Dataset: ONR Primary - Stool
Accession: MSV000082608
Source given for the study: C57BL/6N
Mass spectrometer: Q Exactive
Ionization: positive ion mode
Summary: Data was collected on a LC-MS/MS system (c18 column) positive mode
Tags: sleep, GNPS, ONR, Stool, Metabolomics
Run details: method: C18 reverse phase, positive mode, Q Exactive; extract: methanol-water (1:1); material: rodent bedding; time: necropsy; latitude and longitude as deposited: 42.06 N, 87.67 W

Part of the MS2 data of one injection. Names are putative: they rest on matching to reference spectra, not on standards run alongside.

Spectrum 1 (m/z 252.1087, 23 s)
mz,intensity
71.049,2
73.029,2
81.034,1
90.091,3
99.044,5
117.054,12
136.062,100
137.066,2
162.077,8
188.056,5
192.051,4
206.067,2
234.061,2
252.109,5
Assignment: [M+H]+, C10H13N5O3, Nc1ncnc2c1ncn2C1CC(O)C(CO)O1, Deoxyadenosine [level 2].
Peaks:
71.049: C4H7O+
73.029: C3H5O2+
99.044: C5H7O2+
117.054: C5H9O3+
136.062: C5H6N5+ protonated adenine
252.109: precursor

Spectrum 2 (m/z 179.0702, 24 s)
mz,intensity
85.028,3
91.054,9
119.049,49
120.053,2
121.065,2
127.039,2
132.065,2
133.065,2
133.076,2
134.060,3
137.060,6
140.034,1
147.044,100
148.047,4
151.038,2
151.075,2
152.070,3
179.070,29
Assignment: Composition C10H11O3+; not identified further. Confidence 1.00.
Chance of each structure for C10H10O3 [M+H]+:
0.30 Methyl 4-hydroxycinnamate, COC(=O)C=Cc1ccc(O)cc1
0.12 Coniferyl aldehyde, COc1cc(C=CC=O)ccc1O
0.58 other
Peaks:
91.054: C7H7+
119.049: C8H7O+
137.060: C8H9O2+
147.044: C9H7O2+
179.070: precursor

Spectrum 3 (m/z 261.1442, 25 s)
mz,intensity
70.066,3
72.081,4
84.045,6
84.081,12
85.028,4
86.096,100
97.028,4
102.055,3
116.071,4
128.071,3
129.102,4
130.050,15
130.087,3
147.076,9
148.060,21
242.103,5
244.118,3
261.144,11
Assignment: Level 2: Leu-Glu | C11H20N2O5 | [M+H]+ | C(=O)(O)CCC(NC(=O)C(N)CC(C)C)C(=O)O Isomers are not excluded. (Carboxylic acids and derivatives).
Peaks:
70.066: C4H8N+
72.081: C4H10N+
84.045: C4H6NO+
84.081: C5H10N+
85.028: C4H5O2+
86.096: C5H12N+
102.055: C4H8NO2+
116.071: C5H10NO2+
129.102: C6H13N2O+
130.050: C5H8NO3+
130.087: C6H12NO2+
147.076: C5H11N2O3+
148.060: C5H10NO4+
261.144: precursor

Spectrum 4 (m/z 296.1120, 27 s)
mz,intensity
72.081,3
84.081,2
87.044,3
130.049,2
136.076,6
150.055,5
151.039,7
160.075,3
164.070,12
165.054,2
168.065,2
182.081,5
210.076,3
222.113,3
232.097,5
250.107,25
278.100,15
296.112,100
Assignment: Composition C14H18NO6+; not identified further. Confidence 0.95.
Peaks:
72.081: C4H10N+
84.081: C5H10N+
87.044: C4H7O2+
130.049: C5H8NO3+
136.076: C8H10NO+
150.055: C8H8NO2+
151.039: C8H7O3+
160.075: C10H10NO+
164.070: C9H10NO2+
165.054: C9H9O3+
168.065: C8H10NO3+
182.081: C9H12NO3+
210.076: C10H12NO4+
222.113: C12H16NO3+
232.097: C13H14NO3+
250.107: C13H16NO4+
296.112: precursor

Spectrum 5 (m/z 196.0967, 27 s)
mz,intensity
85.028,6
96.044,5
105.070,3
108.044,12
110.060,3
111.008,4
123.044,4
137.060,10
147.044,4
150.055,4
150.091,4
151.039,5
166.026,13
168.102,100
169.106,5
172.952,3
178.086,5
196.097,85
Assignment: Likely formula C10H13NO3 ([M+H]+, ion C10H14NO3+). Class: Pyridines and derivatives. Confidence 0.92.
Chance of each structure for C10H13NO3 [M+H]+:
0.16 5-(1-hydroxybutyl)pyridine-2-carboxylic acid, CCCC(O)c1ccc(C(=O)O)nc1
0.07 5-(2-hydroxybutyl)pyridine-2-carboxylic acid, CCC(O)Cc1ccc(C(=O)O)nc1
0.77 other
Peaks:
85.028: C4H5O2+
96.044: C5H6NO+
108.044: C6H6NO+
137.060: C8H9O2+
150.091: C9H12NO+
151.039: C8H7O3+
168.102: C9H14NO2+
178.086: C10H12NO2+
196.097: precursor

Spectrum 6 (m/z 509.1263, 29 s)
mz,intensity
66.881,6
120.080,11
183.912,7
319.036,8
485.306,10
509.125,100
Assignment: No confident match or formula.

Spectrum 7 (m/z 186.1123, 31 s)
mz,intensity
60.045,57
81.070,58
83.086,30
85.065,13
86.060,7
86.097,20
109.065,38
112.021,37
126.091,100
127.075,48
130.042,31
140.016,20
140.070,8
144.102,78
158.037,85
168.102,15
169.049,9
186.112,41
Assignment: Composition C9H16NO3+; not identified further. Confidence 0.99.
Peaks:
60.045: C2H6NO+
81.070: C6H9+
83.086: C6H11+
85.065: C5H9O+
86.060: C4H8NO+
86.097: C5H12N+
109.065: C7H9O+
126.091: C7H12NO+
127.075: C7H11O2+
140.070: C7H10NO2+
144.102: C7H14NO2+
168.102: C9H14NO2+
186.112: precursor

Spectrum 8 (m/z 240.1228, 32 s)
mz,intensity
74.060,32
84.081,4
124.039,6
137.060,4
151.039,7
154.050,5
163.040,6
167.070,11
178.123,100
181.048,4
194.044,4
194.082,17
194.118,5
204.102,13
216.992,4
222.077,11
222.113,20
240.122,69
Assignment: Likely formula C12H17NO4 ([M+H]+, ion C12H18NO4+). Confidence 0.71.
Peaks:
74.060: C3H8NO+
84.081: C5H10N+
124.039: C6H6NO2+
137.060: C8H9O2+
151.039: C8H7O3+
154.050: C7H8NO3+
163.040: C9H7O3+
167.070: C9H11O3+
178.123: C11H16NO+
194.082: C10H12NO3+
194.118: C11H16NO2+
204.102: C12H14NO2+
222.113: C12H16NO3+
240.122: precursor

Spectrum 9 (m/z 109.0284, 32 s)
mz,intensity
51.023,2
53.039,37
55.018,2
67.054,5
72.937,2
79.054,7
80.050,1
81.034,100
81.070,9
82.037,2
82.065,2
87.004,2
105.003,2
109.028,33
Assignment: Composition C6H5O2+; not identified further. Confidence 1.00.
Chance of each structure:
0.27 1,4-benzoquinone, O=C1C=CC(=O)C=C1 as [M+H]+
0.10 5-Hydroxymethyl-2-furancarboxaldehyde, O=Cc1ccc(CO)o1 as [M+H-H2O]+
0.06 1,2-Benzoquinone, O=C1C=CC=CC1=O as [M+H]+
0.57 other
Peaks:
53.039: C4H5+
81.034: C5H5O+
109.028: precursor

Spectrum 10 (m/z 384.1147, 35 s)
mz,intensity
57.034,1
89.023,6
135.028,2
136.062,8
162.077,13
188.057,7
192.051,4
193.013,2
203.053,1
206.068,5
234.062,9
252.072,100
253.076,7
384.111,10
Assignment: [M+H]+, C14H17N5O8, C1(CO)OC(n2cnc3c(NC(CC(=O)O)C(=O)O)ncnc32)C(O)C1O, S-N6-succinyladenosine [level 2]. (Purine nucleosides).
Peaks:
57.034: C3H5O+
136.062: C5H6N5+ protonated adenine
162.077: C7H8N5+
188.057: C8H6N5O+
192.051: C7H6N5O2+
206.068: C8H8N5O2+
234.062: C9H8N5O3+
252.072: C9H10N5O4+
384.111: precursor

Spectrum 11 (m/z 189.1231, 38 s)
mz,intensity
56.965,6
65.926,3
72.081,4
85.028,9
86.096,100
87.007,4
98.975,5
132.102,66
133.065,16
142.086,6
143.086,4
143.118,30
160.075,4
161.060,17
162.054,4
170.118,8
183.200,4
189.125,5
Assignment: Likely formula C8H16N2O3 ([M+H]+, ion C8H17N2O3+). Class: Carboxylic acids and derivatives. Confidence 0.93.
Chance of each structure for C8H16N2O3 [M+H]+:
0.15 Gly-Ile, CCC(C)C(NC(=O)CN)C(=O)O
0.12 Gly-Leu, CC(C)CC(NC(=O)CN)C(=O)O
0.73 other
Peaks:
85.028: C4H5O2+
86.096: C5H12N+
132.102: C6H14NO2+
142.086: C7H12NO2+
143.118: C7H15N2O+
189.125: precursor

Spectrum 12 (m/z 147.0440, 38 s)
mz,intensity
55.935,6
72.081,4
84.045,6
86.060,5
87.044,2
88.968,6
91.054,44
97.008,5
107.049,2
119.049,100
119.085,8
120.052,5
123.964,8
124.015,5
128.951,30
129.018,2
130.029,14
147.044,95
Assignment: Composition C9H7O2+; not identified further. Confidence 1.00.
Peaks:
91.054: C7H7+
119.049: C8H7O+
147.044: precursor

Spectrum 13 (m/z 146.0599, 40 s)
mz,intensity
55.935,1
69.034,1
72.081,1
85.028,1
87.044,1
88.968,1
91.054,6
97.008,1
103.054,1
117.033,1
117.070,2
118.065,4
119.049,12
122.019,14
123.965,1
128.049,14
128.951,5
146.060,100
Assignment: Composition C9H8NO+; not identified further. Confidence 1.00.
Peaks:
69.034: C4H5O+
91.054: C7H7+
103.054: C8H7+
117.033: C8H5O+
118.065: C8H8N+
119.049: C8H7O+
128.049: C9H6N+
146.060: precursor

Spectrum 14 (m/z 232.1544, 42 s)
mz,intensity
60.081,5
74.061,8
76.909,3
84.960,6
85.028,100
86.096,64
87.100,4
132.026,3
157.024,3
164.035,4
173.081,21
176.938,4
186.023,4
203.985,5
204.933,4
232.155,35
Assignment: Level 3: CAR 4:0 | C11H21NO4 | [M+H]+.
Peaks:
60.081: C3H10N+
74.061: C3H8NO+
85.028: C4H5O2+
86.096: C5H12N+
173.081: C8H13O4+
232.155: precursor

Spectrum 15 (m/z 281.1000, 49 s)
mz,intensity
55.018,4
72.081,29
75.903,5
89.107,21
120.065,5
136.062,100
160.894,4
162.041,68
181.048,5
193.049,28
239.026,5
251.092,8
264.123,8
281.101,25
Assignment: Likely formula C10H12N6O4 ([M+H]+, ion C10H13N6O4+). Confidence 0.94.
Chance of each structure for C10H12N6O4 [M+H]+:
0.37 3-hydroxy-2-(7H-purin-6-ylcarbamoylamino)butanoic acid, CC(O)C(NC(=O)Nc1ncnc2nc[nH]c12)C(=O)O
0.63 other
Peaks:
55.018: C3H3O+
72.081: C4H10N+
120.065: C4H10NO3+
136.062: C5H6N5+
162.041: C6H4N5O+
281.101: precursor

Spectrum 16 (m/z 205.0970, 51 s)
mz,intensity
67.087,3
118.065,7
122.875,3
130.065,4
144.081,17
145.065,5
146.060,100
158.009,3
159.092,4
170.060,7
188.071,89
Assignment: [M+H]+, C11H12N2O2, C(=O)(O)C(N)Cc1c[nH]c2ccccc12, Tryptophan [level 2] Alternative with the same formula: O=C(O)CNCc1c[nH]c2ccccc12.
Peaks:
118.065: C8H8N+
130.065: C9H8N+
144.081: C10H10N+
146.060: C9H8NO+
159.092: C10H11N2+
170.060: C11H8NO+
188.071: C11H10NO2+

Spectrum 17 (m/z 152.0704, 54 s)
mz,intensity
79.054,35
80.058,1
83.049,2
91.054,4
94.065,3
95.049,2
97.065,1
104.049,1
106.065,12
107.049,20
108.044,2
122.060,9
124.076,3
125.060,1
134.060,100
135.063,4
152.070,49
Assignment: Composition C8H10NO2+; not identified further. Confidence 1.00.
Peaks:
79.054: C6H7+
106.065: C7H8N+
107.049: C7H7O+
122.060: C7H8NO+
134.060: C8H8NO+
152.070: precursor

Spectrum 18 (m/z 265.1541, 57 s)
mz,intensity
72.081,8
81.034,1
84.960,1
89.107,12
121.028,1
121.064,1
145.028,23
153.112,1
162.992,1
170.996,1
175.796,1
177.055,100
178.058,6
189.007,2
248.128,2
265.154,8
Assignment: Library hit: Feruloylputrescine; C14H20N2O3; [M+H]+; COc1cc(C=CC(=O)NCCCCN)ccc1O.
Peaks:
72.081: C4H10N+
89.107: C4H13N2+
145.028: C9H5O2+
177.055: C10H9O3+ feruloyl acylium
248.128: C14H18NO3+
265.154: precursor

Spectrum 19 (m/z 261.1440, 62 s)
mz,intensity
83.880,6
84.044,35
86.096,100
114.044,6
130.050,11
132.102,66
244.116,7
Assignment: gamma-Glutamylleucine, C11H20N2O5, [M+H]+, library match (level 2). SMILES CC(C)CC(N=C(O)CCC(N)C(=O)O)C(=O)O No standard was run, so an isomer is possible.
Peaks:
84.044: C4H6NO+
86.096: C5H12N+
130.050: C5H8NO3+
132.102: C6H14NO2+

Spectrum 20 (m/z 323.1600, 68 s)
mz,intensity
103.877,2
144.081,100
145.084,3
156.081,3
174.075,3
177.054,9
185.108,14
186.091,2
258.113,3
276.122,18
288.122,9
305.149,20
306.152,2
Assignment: Likely formula C16H22N2O5 ([M+H]+, ion C16H23N2O5+). Confidence 0.98.
Chance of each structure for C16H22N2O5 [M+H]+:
0.07 OCC1OC(O)C(NCCc2c[nH]c3ccccc23)C(O)C1O (in silico)
0.06 NCCc1cn(C2OC(CO)C(O)C(O)C2O)c2ccccc12
0.03 OCC1OC(NCCc2c[nH]c3ccccc23)C(O)C(O)C1O (in silico)
0.84 other
Peaks:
144.081: C10H10N+
177.054: C10H9O3+
185.108: C12H13N2+
276.122: C15H18NO4+
288.122: C16H18NO4+
305.149: C16H21N2O4+

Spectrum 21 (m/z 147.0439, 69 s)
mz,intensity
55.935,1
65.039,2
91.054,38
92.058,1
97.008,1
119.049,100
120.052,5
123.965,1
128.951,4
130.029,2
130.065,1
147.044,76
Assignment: Composition C9H7O2+; not identified further. Possibly formed in the source. Confidence 1.00.
Peaks:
91.054: C7H7+
119.049: C8H7O+
147.044: precursor

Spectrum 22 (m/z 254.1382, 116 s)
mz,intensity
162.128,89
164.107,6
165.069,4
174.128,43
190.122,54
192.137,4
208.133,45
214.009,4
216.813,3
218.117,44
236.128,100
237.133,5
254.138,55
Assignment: Likely formula C13H19NO4 ([M+H]+, ion C13H20NO4+). Confidence 0.98.
Peaks:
162.128: C11H16N+
164.107: C10H14NO+
174.128: C12H16N+
190.122: C12H16NO+
192.137: C12H18NO+
208.133: C12H18NO2+
218.117: C13H16NO2+
236.128: C13H18NO3+
254.138: precursor

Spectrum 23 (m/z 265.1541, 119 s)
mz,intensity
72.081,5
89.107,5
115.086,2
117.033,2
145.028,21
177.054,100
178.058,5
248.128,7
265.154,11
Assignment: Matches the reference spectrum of Feruloylputrescine. Formula C14H20N2O3, ion [M+H]+, structure COc1cc(C=CC(=O)NCCCCN)ccc1O.
Peaks:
72.081: C4H10N+
89.107: C4H13N2+
115.086: C5H11N2O+
117.033: C8H5O+
145.028: C9H5O2+
177.054: C10H9O3+ feruloyl acylium
248.128: C14H18NO3+
265.154: precursor

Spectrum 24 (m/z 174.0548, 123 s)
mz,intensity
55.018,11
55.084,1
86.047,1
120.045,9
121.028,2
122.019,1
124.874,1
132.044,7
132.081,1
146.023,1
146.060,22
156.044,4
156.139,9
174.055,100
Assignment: Composition C10H8NO2+; not identified further. Confidence 0.99.
Peaks:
55.018: C3H3O+
120.045: C7H6NO+
121.028: C7H5O2+
132.044: C8H6NO+
146.060: C9H8NO+
156.044: C10H6NO+
174.055: precursor

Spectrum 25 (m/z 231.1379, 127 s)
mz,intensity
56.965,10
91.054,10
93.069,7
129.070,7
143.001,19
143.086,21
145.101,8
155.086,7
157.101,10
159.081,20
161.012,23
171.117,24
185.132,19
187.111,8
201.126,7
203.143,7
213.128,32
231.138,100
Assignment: Composition C15H19O2+; not identified further. Confidence 0.99.
Peaks:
91.054: C7H7+
93.069: C7H9+
129.070: C10H9+
143.086: C11H11+
145.101: C11H13+
155.086: C12H11+
157.101: C12H13+
159.081: C11H11O+
171.117: C13H15+
185.132: C14H17+
187.111: C13H15O+
201.126: C14H17O+
203.143: C14H19O+
213.128: C15H17O+
231.138: precursor

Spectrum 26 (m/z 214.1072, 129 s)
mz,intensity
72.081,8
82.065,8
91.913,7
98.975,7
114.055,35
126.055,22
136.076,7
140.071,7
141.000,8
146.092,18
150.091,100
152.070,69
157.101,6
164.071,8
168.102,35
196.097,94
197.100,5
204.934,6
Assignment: Likely formula C10H15NO4 ([M+H]+, ion C10H16NO4+). Confidence 0.92.
Peaks:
72.081: C4H10N+
82.065: C5H8N+
114.055: C5H8NO2+
126.055: C6H8NO2+
136.076: C8H10NO+
140.071: C7H10NO2+
150.091: C9H12NO+
152.070: C8H10NO2+
164.071: C9H10NO2+
168.102: C9H14NO2+
196.097: C10H14NO3+

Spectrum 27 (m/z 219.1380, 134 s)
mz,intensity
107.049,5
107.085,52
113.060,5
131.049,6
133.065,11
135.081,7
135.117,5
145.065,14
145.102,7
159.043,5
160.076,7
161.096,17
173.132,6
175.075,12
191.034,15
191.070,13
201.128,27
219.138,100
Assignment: Composition C14H19O2+; not identified further. Confidence 0.98.
Peaks:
107.049: C7H7O+
107.085: C8H11+
113.060: C6H9O2+
131.049: C9H7O+
133.065: C9H9O+
135.081: C9H11O+
135.117: C10H15+
145.065: C10H9O+
145.102: C11H13+
161.096: C11H13O+
173.132: C13H17+
175.075: C11H11O2+
201.128: C14H17O+
219.138: precursor

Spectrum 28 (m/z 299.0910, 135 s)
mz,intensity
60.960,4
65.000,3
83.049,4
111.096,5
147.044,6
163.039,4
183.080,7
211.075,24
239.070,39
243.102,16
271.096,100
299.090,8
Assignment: Composition C17H15O5+; not identified further. Confidence 1.00.
Peaks:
83.049: C5H7O+
147.044: C9H7O2+
163.039: C9H7O3+
183.080: C13H11O+
211.075: C14H11O2+
239.070: C15H11O3+
243.102: C15H15O3+
271.096: C16H15O4+
299.090: precursor

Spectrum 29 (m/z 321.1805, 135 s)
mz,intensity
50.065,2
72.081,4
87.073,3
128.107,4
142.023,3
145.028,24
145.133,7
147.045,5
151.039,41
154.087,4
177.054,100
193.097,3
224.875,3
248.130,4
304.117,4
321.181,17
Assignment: Likely formula C17H24N2O4 ([M+H]+, ion C17H25N2O4+). Class: Cinnamic acids and derivatives. Confidence 0.98.
Chance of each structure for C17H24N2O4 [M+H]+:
0.16 CCC(=O)NCCCCNC(=O)C=Cc1ccc(O)c(OC)c1 (in silico)
0.05 COc1cc(C=CC(=O)NCCCCCNC(C)=O)ccc1O (in silico)
0.79 other
Peaks:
72.081: C4H10N+
128.107: C7H14NO+
145.028: C9H5O2+
145.133: C7H17N2O+
147.045: C9H7O2+
151.039: C8H7O3+
177.054: C10H9O3+
321.181: precursor
